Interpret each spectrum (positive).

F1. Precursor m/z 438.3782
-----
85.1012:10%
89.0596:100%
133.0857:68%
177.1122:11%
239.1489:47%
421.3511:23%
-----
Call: Likely formula C23H48O6 ([M+NH4]+, ion C23H52NO6+). Retention 369 s.
Chance of each structure for C23H48O6 [M+NH4]+: 2-[2-[2-[2-(2-tridecoxyethoxy)ethoxy]ethoxy]ethoxy]ethanol, CCCCCCCCCCCCCOCCOCCOCCOCCOCCO 30%; other 70%
Fragment ions: m/z 421.3511 C23H49O6+; m/z 239.1489 C10H23O6+; m/z 85.1012 C6H13+

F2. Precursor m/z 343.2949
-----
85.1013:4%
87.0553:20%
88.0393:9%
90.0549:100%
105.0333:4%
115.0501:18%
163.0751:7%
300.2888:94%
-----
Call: Ion formula C19H39N2O3+; adduct and structure open. Retention 377 s.
Fragment ions: m/z 300.2888 C18H38NO2+; m/z 163.0751 C10H11O2+; m/z 115.0501 C4H7N2O2+; m/z 105.0333 C7H5O+; m/z 90.0549 C3H8NO2+; m/z 88.0393 C3H6NO2+; m/z 87.0553 C3H7N2O+; m/z 85.1013 C6H13+

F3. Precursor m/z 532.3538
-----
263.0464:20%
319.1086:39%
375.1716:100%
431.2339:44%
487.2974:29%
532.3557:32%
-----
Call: Level 4: C31H50NO4P | [M+H]+. Retention 380 s.
Fragment ions: m/z 532.3557 C31H51NO4P+ precursor; m/z 487.2974 C29H44O4P+; m/z 431.2339 C25H36O4P+; m/z 375.1716 C21H28O4P+; m/z 319.1086 C17H20O4P+; m/z 263.0464 C13H12O4P+

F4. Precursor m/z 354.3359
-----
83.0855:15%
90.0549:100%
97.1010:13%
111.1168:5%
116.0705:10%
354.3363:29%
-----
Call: Likely formula C22H43NO2 ([M+H]+, ion C22H44NO2+). Retention 382 s.
Fragment ions: m/z 354.3363 C22H44NO2+ precursor; m/z 116.0705 C5H10NO2+; m/z 111.1168 C8H15+; m/z 97.1010 C7H13+; m/z 90.0549 C3H8NO2+; m/z 83.0855 C6H11+

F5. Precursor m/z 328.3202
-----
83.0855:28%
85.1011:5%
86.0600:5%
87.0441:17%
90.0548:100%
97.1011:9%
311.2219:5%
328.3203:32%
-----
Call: Likely formula C20H41NO2 ([M+H]+, ion C20H42NO2+). Retention 385 s.
Fragment ions: m/z 328.3203 C20H42NO2+ precursor; m/z 97.1011 C7H13+; m/z 90.0548 C3H8NO2+; m/z 87.0441 C4H7O2+; m/z 86.0600 C4H8NO+; m/z 85.1011 C6H13+; m/z 83.0855 C6H11+

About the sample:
Organism or sample type: Homo sapiens
Acquired on: Q Exactive
Preparation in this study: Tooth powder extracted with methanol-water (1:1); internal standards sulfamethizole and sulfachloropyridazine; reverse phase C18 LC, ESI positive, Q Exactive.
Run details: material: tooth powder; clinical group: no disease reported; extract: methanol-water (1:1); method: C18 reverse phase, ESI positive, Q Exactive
Dataset: phase2 1000 teeth
MassIVE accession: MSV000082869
